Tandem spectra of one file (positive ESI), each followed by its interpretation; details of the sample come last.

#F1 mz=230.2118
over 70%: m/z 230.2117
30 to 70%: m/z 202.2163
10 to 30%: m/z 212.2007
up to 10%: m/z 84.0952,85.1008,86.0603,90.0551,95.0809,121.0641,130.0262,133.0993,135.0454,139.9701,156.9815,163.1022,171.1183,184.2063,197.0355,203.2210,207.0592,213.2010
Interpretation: C13H28NO2+; most likely C13H27NO2 as [M+H]+. No structure assigned. Retention 4.1 min.
Annotated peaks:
  230.2117 C13H28NO2+ precursor
  212.2007 C13H26NO+
  202.2163 C12H28NO+
  184.2063 C12H26N+
  85.1008 C6H13+

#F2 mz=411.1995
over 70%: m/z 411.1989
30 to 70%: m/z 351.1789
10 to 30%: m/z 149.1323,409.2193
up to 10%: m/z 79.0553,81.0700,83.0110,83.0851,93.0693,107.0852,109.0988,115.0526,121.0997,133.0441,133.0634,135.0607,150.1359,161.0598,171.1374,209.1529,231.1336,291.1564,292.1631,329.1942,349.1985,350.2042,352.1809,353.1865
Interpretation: C19H32NaO8+; most likely C19H32O8 as [M+Na]+. No structure assigned. Class: Carboxylic acids and derivatives. Retention 4.1 min.
Annotated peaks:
  411.1989 C19H32NaO8+ precursor
  351.1789 C19H27O6+
  349.1985 C18H30NaO5+
  329.1942 C17H29O6+
  291.1564 C15H24NaO4+
  171.1374 C10H19O2+
  149.1323 C11H17+
  107.0852 C8H11+
  93.0693 C7H9+
  81.0700 C6H9+

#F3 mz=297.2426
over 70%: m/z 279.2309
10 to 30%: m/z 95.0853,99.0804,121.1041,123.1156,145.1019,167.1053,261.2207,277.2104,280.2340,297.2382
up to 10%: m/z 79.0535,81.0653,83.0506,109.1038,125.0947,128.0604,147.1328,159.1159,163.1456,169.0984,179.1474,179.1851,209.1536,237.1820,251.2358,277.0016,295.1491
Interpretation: Ion formula C18H33O3+; adduct and structure open. Retention 4.2 min.
Annotated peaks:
  297.2382 C18H33O3+ precursor
  279.2309 C18H31O2+
  261.2207 C18H29O+
  251.2358 C17H31O+
  209.1536 C13H21O2+
  167.1053 C10H15O2+
  159.1159 C12H15+
  123.1156 C9H15+
  99.0804 C6H11O+
  95.0853 C7H11+
  79.0535 C6H7+

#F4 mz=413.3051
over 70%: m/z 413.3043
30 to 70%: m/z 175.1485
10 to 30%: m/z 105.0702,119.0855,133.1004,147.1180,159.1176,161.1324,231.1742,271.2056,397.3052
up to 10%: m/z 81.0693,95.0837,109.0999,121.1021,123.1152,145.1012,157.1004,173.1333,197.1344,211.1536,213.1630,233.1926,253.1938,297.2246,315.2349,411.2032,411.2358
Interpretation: Ion formula C27H41O3+; adduct and structure open. Retention 4.4 min.
Candidates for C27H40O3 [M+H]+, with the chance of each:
  0.22 Testosterone cypionate, CC12CCC(=O)C=C1CCC1C2CCC2(C)C(OC(=O)CCC3CCCC3)CCC12
  0.08 CC1COC23OC4CC5C6CCC7CC(=O)CCC7(C)C6CCC5(C)C4C2(C)C3C1
  0.70 none of these
Annotated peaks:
  413.3043 C27H41O3+ precursor
  271.2056 C19H27O+
  253.1938 C19H25+
  231.1742 C16H23O+
  213.1630 C16H21+
  175.1485 C13H19+
  161.1324 C12H17+
  157.1004 C12H13+
  145.1012 C11H13+
  133.1004 C10H13+
  119.0855 C9H11+
  109.0999 C8H13+
  105.0702 C8H9+
  81.0693 C6H9+

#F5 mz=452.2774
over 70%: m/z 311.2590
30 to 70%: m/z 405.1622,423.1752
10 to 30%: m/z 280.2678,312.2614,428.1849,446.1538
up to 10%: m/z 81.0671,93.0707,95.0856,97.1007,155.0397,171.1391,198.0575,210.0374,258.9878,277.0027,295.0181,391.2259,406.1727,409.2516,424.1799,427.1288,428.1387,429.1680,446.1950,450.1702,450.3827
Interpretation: [M+H]+ of LPE 16:1, C21H42NO7P (rule-based lipid annotation). Double-bond position and branching are not determined. Retention 4.4 min.
Annotated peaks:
  97.1007 C7H13+
  95.0856 C7H11+

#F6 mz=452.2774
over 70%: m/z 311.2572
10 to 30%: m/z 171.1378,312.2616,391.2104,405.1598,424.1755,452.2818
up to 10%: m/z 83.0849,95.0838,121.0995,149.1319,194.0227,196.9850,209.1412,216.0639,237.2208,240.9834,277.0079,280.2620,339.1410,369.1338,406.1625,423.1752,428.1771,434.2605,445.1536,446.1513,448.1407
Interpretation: lysophosphatidylethanolamine; LPE 16:1; C21H42NO7P; [M+H]+. Retention 4.4 min.
Annotated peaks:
  311.2572 C19H35O3+
  280.2620 C18H34NO+
  237.2208 C16H29O+
  171.1378 C10H19O2+
  149.1319 C11H17+
  83.0849 C6H11+

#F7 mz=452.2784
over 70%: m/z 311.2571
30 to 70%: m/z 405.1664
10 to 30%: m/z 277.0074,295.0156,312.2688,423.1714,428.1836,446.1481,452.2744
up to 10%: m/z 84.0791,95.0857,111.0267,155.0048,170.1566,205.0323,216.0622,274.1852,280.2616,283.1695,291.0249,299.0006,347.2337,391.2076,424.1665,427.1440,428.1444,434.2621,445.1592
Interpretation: [M+H]+ of LPE 16:1, C21H42NO7P (rule-based lipid annotation). Double-bond position and branching are not determined. Retention 4.5 min.
Annotated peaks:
  452.2744 C21H43NO7P+ precursor
  347.2337 C18H36O4P+
  311.2571 C19H35O3+
  216.0622 C5H15NO6P+
  95.0857 C7H11+

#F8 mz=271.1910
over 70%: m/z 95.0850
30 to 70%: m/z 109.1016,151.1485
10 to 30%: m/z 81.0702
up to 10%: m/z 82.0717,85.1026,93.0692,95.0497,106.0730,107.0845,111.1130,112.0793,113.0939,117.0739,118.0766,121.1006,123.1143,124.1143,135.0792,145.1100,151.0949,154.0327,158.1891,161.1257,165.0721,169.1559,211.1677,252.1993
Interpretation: C15H27O4+; most likely C15H26O4 as [M+H]+. No structure assigned. Retention 4.5 min.
Candidates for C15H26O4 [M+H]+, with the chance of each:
  0.08 [(Z)-2-acetyloxyundec-5-enyl] acetate, CCCCCC=CCCC(COC(C)=O)OC(C)=O
  0.04 CC(=O)OCCC1C(C)(C)CCCC1(C)OC(C)=O
  0.03 CCCCCC=CCC(CCOC(C)=O)OC(C)=O (in silico)
  0.85 none of these
Annotated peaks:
  151.1485 C11H19+
  109.1016 C8H13+
  95.0850 C7H11+
  95.0497 C6H7O+
  93.0692 C7H9+
  81.0702 C6H9+

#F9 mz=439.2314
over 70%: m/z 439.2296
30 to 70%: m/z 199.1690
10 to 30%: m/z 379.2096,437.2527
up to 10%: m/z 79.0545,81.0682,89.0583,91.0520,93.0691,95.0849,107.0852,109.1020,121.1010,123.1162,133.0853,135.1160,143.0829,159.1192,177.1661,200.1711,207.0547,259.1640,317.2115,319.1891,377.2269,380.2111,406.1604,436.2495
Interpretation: C21H36NaO8+; most likely C21H36O8 as [M+Na]+. No structure assigned. Class: Carboxylic acids and derivatives. Retention 4.6 min.
Annotated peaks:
  439.2296 C21H36NaO8+ precursor
  379.2096 C21H31O6+
  319.1891 C19H27O4+
  199.1690 C12H23O2+
  135.1160 C10H15+
  133.0853 C6H13O3+
  123.1162 C9H15+
  121.1010 C9H13+
  107.0852 C8H11+
  95.0849 C7H11+
  93.0691 C7H9+
  79.0545 C6H7+

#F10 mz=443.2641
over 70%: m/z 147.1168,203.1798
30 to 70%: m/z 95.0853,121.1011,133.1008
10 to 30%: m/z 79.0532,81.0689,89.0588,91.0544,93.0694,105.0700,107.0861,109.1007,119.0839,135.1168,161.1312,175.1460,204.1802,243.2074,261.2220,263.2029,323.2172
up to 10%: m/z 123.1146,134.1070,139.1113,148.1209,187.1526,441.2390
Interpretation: C23H39O8+; most likely C23H38O8 as [M+H]+. No structure assigned. Retention 4.8 min.
Annotated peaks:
  203.1798 C15H23+
  161.1312 C12H17+
  147.1168 C11H15+
  139.1113 C9H15O+
  135.1168 C10H15+
  133.1008 C10H13+
  121.1011 C9H13+
  109.1007 C8H13+
  107.0861 C8H11+
  105.0700 C8H9+
  95.0853 C7H11+
  93.0694 C7H9+
  91.0544 C7H7+
  89.0588 C4H9O2+
  81.0689 C6H9+
  79.0532 C6H7+

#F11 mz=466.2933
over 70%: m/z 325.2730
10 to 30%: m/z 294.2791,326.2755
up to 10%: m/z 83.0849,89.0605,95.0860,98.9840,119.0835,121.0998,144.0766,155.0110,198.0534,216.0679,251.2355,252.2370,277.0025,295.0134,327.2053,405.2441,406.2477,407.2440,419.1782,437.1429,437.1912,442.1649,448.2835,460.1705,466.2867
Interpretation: [M+H]+ of LPE 17:1, C22H44NO7P (rule-based lipid annotation). Retention 4.8 min.
Annotated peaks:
  466.2867 C22H45NO7P+ precursor
  325.2730 C20H37O3+
  294.2791 C19H36NO+
  83.0849 C6H11+

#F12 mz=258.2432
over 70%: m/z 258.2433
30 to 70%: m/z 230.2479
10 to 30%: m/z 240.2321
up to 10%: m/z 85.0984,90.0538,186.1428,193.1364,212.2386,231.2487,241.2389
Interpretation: C15H32NO2+; most likely C15H31NO2 as [M+H]+. No structure assigned. Retention 4.9 min.
Annotated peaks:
  258.2433 C15H32NO2+ precursor
  240.2321 C15H30NO+
  230.2479 C14H32NO+

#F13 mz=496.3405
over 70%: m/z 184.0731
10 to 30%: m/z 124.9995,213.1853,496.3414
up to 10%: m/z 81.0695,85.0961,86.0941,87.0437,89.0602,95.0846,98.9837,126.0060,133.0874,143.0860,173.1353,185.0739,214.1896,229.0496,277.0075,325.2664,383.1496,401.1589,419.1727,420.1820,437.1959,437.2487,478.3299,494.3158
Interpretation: Ion formula C24H51NO7P+; adduct and structure open. Retention 4.9 min.
Annotated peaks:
  496.3414 C24H51NO7P+ precursor
  184.0731 C5H15NO4P+
  124.9995 C2H6O4P+
  98.9837 H4O4P+

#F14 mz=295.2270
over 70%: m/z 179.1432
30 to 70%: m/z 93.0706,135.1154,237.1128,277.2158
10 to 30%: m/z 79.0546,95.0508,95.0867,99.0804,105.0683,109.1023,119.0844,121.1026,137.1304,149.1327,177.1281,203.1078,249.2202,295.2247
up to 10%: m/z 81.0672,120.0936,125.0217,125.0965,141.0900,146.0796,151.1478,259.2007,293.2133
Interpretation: Ion formula C18H31O3+; adduct and structure open. Retention 5.0 min.
Annotated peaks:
  295.2247 C18H31O3+ precursor
  277.2158 C18H29O2+
  249.2202 C17H29O+
  179.1432 C12H19O+
  151.1478 C11H19+
  149.1327 C11H17+
  141.0900 C8H13O2+
  125.0965 C8H13O+
  119.0844 C9H11+
  99.0804 C6H11O+
  79.0546 C6H7+

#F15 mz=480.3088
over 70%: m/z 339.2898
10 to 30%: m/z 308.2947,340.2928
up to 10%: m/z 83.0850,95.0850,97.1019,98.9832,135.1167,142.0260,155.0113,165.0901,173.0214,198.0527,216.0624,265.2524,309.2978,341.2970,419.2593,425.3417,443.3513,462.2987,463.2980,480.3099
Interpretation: Level 3: LPE 18:1 | C23H46NO7P | [M+H]+. The chain is known only by its carbons and double bonds. Retention 5.0 min.
Annotated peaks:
  480.3099 C23H47NO7P+ precursor
  308.2947 C20H38NO+
  216.0624 C5H15NO6P+

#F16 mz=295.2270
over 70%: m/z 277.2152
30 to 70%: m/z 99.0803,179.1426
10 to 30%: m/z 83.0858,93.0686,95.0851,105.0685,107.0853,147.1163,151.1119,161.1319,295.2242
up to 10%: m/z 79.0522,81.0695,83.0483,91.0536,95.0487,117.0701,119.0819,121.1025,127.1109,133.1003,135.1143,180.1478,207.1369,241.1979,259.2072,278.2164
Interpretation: C18H30O3, [M+H]+: FA 18:3;O or an isomer (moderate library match). Only the carbons, unsaturation and extra oxygens of the chain are known. Class: fatty acid. Retention 5.0 min.
Annotated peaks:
  295.2242 C18H31O3+ precursor
  277.2152 C18H29O2+
  179.1426 C12H19O+
  161.1319 C12H17+
  151.1119 C10H15O+
  147.1163 C11H15+
  133.1003 C10H13+
  107.0853 C8H11+
  99.0803 C6H11O+
  95.0851 C7H11+
  93.0686 C7H9+
  91.0536 C7H7+
  83.0858 C6H11+
  81.0695 C6H9+

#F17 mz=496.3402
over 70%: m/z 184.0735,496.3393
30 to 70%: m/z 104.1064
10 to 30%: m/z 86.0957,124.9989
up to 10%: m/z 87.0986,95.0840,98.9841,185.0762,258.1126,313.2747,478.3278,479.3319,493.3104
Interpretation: [M+H]+ of LPC 16:0, C24H50NO7P (rule-based lipid annotation). The spectrum gives chain length, not branching or attachment site. Retention 5.0 min.
Annotated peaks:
  496.3393 C24H51NO7P+ precursor
  478.3278 C24H49NO6P+
  184.0735 C5H15NO4P+
  124.9989 C2H6O4P+
  104.1064 C5H14NO+
  86.0957 C5H12N+

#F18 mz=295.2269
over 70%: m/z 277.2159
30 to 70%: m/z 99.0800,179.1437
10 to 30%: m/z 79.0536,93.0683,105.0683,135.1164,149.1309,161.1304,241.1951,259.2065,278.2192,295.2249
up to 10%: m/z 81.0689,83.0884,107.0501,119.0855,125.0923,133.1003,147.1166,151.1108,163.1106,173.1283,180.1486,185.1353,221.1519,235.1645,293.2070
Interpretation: FA 18:3;O, C18H30O3, [M+H]+ (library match). Class: fatty acid. Retention 5.1 min.
Annotated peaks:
  295.2249 C18H31O3+ precursor
  277.2159 C18H29O2+
  241.1951 C18H25+
  163.1106 C11H15O+
  151.1108 C10H15O+
  147.1166 C11H15+
  135.1164 C10H15+
  133.1003 C10H13+
  119.0855 C9H11+
  99.0800 C6H11O+
  81.0689 C6H9+
  79.0536 C6H7+

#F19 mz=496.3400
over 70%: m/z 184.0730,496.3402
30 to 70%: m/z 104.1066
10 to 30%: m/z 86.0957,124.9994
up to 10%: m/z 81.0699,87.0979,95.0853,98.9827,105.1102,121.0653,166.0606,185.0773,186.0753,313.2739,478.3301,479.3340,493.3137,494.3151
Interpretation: lysophosphatidylcholine; LPC 16:0; C24H50NO7P; [M+H]+. Retention 5.1 min.
Annotated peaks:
  496.3402 C24H51NO7P+ precursor
  184.0730 C5H15NO4P+
  124.9994 C2H6O4P+
  104.1066 C5H14NO+
  86.0957 C5H12N+

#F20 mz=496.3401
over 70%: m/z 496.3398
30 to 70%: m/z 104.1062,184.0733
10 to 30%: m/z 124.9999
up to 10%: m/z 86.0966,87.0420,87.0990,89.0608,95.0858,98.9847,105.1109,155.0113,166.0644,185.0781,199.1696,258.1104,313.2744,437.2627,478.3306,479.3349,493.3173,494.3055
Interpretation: [M+H]+ of LPC 16:0, C24H50NO7P (rule-based lipid annotation). Retention 5.1 min.
Annotated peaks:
  496.3398 C24H51NO7P+ precursor
  199.1696 C12H23O2+
  184.0733 C5H15NO4P+
  124.9999 C2H6O4P+
  104.1062 C5H14NO+
  86.0966 C5H12N+

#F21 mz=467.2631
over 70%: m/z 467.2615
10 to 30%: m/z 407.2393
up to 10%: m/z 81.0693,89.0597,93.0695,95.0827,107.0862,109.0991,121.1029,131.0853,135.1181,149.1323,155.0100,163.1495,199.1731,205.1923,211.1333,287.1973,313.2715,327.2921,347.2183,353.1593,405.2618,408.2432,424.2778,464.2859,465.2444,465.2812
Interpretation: C23H40NaO8+; most likely C23H40O8 as [M+Na]+. No structure assigned. Retention 5.1 min.
Annotated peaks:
  467.2615 C23H40NaO8+ precursor
  407.2393 C21H36NaO6+
  347.2183 C19H32NaO4+
  287.1973 C17H28NaO2+
  149.1323 C11H17+
  131.0853 C10H11+
  93.0695 C7H9+
  89.0597 C4H9O2+
  81.0693 C6H9+

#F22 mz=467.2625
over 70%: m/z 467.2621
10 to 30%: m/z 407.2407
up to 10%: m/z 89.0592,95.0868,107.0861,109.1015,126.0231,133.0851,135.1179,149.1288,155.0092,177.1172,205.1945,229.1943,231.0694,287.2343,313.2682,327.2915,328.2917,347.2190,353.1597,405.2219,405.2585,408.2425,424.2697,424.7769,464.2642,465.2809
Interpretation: C23H40NaO8+; most likely C23H40O8 as [M+Na]+. No structure assigned. Retention 5.1 min.
Annotated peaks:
  467.2621 C23H40NaO8+ precursor
  407.2407 C23H35O6+
  347.2190 C19H32NaO4+
  287.2343 C18H32NaO+
  229.1943 C17H25+
  205.1945 C15H25+
  133.0851 C6H13O3+
  109.1015 C8H13+
  107.0861 C8H11+
  89.0592 C4H9O2+

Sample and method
Sample origin: Homo sapiens
MS platform: maXis
Study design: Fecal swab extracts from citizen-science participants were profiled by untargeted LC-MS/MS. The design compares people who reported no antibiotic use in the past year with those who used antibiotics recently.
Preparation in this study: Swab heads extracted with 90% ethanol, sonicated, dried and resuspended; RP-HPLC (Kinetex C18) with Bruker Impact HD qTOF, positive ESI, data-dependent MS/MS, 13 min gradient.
Material: feces (swab extract)
Method: RP C18 LC-MS/MS positive, maXis qTOF
Extract: 90% ethanol
Project: AMG 500 antibiotics 09222016
Tags: Fecal, American Gut, antibiotic
Repository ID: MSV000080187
